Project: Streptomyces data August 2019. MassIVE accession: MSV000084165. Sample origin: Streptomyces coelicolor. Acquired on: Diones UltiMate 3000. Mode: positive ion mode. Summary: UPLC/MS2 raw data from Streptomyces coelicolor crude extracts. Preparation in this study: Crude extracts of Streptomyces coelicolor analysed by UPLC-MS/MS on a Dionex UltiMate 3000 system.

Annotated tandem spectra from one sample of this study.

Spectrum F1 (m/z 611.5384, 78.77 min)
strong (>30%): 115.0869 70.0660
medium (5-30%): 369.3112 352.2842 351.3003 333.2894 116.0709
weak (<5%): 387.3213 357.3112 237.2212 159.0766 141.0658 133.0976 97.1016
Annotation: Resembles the [M+H]+ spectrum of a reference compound (CCCCCCCCCCCCCCC(=O)OC(CCCCCCC)CCCCCCC(=O)NC(CCCN)C(=O)O, m/z 597.5201); the precursor differs by +CH2. 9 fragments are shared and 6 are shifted. Formula C36H70N2O5, [M+H]+. Probably one more CH2 (methylated form or homolog); the site is not known. Treat the relationship as a lead only.
Peak assignments: 70.0660 C4H8N+ | 115.0869 C5H11N2O+ | 116.0709 C5H10NO2+ | 133.0976 C5H13N2O2+ | 141.0658 C6H9N2O2+ | 159.0766 C6H11N2O3+ | 237.2212 C16H29O+ | 333.2894 C21H37N2O+ | 351.3003 C21H39N2O2+ | 352.2842 C21H38NO3+ | 357.3112 C20H41N2O3+ | 369.3112 C21H41N2O3+ | 387.3213 C21H43N2O4+

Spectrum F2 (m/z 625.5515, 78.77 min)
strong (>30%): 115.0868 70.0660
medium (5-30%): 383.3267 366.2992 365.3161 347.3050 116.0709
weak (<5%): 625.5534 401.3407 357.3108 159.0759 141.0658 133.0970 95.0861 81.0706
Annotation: Ion formula C37H73N2O5+; adduct and structure open. Likely class: Carboxylic acids and derivatives. (p = 1.00).
Peak assignments: 70.0660 C4H8N+ | 115.0868 C5H11N2O+ | 116.0709 C5H10NO2+ | 365.3161 C22H41N2O2+ | 366.2992 C22H40NO3+ | 383.3267 C22H43N2O3+ | 625.5534 C37H73N2O5+ (precursor)

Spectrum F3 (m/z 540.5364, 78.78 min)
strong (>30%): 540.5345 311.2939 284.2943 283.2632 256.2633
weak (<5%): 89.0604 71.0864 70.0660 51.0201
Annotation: Ion formula C34H70NO3+; adduct and structure open. (p = 0.99).
Peak assignments: 70.0660 C4H8N+ | 71.0864 C5H11+ | 256.2633 C16H34NO+ | 283.2632 C18H35O2+ | 284.2943 C18H38NO+ | 311.2939 C20H39O2+ | 540.5345 C34H70NO3+ (precursor)

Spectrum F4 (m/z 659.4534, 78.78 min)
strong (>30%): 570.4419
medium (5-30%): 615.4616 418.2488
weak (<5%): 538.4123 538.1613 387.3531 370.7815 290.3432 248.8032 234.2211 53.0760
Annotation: Unassigned.

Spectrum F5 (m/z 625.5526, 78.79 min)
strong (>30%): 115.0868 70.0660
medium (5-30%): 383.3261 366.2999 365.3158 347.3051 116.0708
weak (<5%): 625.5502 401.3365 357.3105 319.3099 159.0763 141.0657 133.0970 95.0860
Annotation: Ion formula C37H73N2O5+; adduct and structure open. Likely class: Carboxylic acids and derivatives. (p = 1.00).
Peak assignments: 70.0660 C4H8N+ | 115.0868 C5H11N2O+ | 116.0708 C5H10NO2+ | 133.0970 C5H13N2O2+ | 365.3158 C22H41N2O2+ | 366.2999 C22H40NO3+ | 383.3261 C22H43N2O3+ | 625.5502 C37H73N2O5+ (precursor)

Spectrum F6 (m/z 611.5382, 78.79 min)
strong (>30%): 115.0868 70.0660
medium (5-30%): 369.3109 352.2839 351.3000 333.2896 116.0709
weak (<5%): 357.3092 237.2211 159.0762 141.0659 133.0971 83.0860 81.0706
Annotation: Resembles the [M+H]+ spectrum of a known compound (CCCCCCCCCCCCCCC(=O)OC(CCCCCCC)CCCCCCC(=O)NC(CCCN)C(=O)O, m/z 597.5201); the precursor differs by +CH2. 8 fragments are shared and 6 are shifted. Likely C36H70N2O5, observed as [M+H]+. Suggests one more CH2 (methylated form or homolog). Treat the relationship as a lead only.
Peak assignments: 70.0660 C4H8N+ | 115.0868 C5H11N2O+ | 116.0709 C5H10NO2+ | 133.0971 C5H13N2O2+ | 141.0659 C6H9N2O2+ | 159.0762 C6H11N2O3+ | 237.2211 C16H29O+ | 333.2896 C21H37N2O+ | 351.3000 C21H39N2O2+ | 352.2839 C21H38NO3+ | 369.3109 C21H41N2O3+

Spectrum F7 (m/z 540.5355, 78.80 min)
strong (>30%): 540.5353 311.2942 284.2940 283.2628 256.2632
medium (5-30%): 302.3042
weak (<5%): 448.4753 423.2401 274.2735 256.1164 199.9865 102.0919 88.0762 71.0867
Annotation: Ion formula C34H70NO3+; adduct and structure open. (p = 0.99).
Peak assignments: 71.0867 C5H11+ | 88.0762 C4H10NO+ | 102.0919 C5H12NO+ | 256.2632 C16H34NO+ | 274.2735 C16H36NO2+ | 283.2628 C18H35O2+ | 284.2940 C18H38NO+ | 311.2942 C20H39O2+ | 540.5353 C34H70NO3+ (precursor)

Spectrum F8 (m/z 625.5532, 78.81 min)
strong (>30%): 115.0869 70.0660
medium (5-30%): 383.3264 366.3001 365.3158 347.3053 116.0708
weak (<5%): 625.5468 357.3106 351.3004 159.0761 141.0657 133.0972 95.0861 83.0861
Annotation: Ion formula C37H73N2O5+; adduct and structure open. Likely class: Carboxylic acids and derivatives. (p = 1.00).
Peak assignments: 70.0660 C4H8N+ | 115.0869 C5H11N2O+ | 116.0708 C5H10NO2+ | 365.3158 C22H41N2O2+ | 366.3001 C22H40NO3+ | 383.3264 C22H43N2O3+ | 625.5468 C37H73N2O5+ (precursor)

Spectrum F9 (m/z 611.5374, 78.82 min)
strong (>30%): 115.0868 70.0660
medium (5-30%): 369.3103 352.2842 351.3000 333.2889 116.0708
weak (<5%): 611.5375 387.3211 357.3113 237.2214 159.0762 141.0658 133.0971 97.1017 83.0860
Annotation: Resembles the [M+H]+ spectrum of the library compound (CCCCCCCCCCCCCCC(=O)OC(CCCCCCC)CCCCCCC(=O)NC(CCCN)C(=O)O, m/z 597.5201); the precursor differs by +CH2. 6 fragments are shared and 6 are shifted. Ion C36H71N2O5+, neutral C36H70N2O5. Reads as one more CH2 (methylated form or homolog). The link is tentative.
Peak assignments: 70.0660 C4H8N+ | 115.0868 C5H11N2O+ | 116.0708 C5H10NO2+ | 133.0971 C5H13N2O2+ | 141.0658 C6H9N2O2+ | 159.0762 C6H11N2O3+ | 237.2214 C16H29O+ | 351.3000 C21H39N2O2+ | 352.2842 C21H38NO3+ | 357.3113 C20H41N2O3+ | 369.3103 C21H41N2O3+ | 387.3211 C21H43N2O4+ | 611.5375 C36H71N2O5+ (precursor)

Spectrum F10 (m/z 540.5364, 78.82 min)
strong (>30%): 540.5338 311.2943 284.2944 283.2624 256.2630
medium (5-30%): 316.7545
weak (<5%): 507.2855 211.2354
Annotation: Ion formula C34H70NO3+; adduct and structure open. (p = 0.99).
Peak assignments: 256.2630 C16H34NO+ | 283.2624 C18H35O2+ | 284.2944 C18H38NO+ | 311.2943 C20H39O2+ | 540.5338 C34H70NO3+ (precursor)

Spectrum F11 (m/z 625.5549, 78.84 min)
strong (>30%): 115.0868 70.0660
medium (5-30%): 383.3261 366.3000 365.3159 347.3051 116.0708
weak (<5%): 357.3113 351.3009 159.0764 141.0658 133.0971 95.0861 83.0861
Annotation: Ion formula C37H73N2O5+; adduct and structure open. Likely class: Carboxylic acids and derivatives. (p = 1.00).
Peak assignments: 70.0660 C4H8N+ | 115.0868 C5H11N2O+ | 116.0708 C5H10NO2+ | 365.3159 C22H41N2O2+ | 366.3000 C22H40NO3+ | 383.3261 C22H43N2O3+

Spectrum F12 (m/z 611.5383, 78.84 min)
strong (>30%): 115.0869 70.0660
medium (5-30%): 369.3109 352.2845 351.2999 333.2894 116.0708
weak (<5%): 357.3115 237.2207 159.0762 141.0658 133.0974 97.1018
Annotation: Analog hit: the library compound | CCCCCCCCCCCCCCC(=O)OC(CCCCCCC)CCCCCCC(=O)NC(CCCN)C(=O)O | [M+H]+ | delta +14.0157 | +CH2. (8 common, 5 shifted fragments) So [M+H]+ of C36H70N2O5. Suggests one more CH2 (methylated form or homolog). The link is tentative.
Peak assignments: 70.0660 C4H8N+ | 115.0869 C5H11N2O+ | 116.0708 C5H10NO2+ | 133.0974 C5H13N2O2+ | 141.0658 C6H9N2O2+ | 159.0762 C6H11N2O3+ | 237.2207 C16H29O+ | 333.2894 C21H37N2O+ | 351.2999 C21H39N2O2+ | 352.2845 C21H38NO3+ | 357.3115 C20H41N2O3+ | 369.3109 C21H41N2O3+
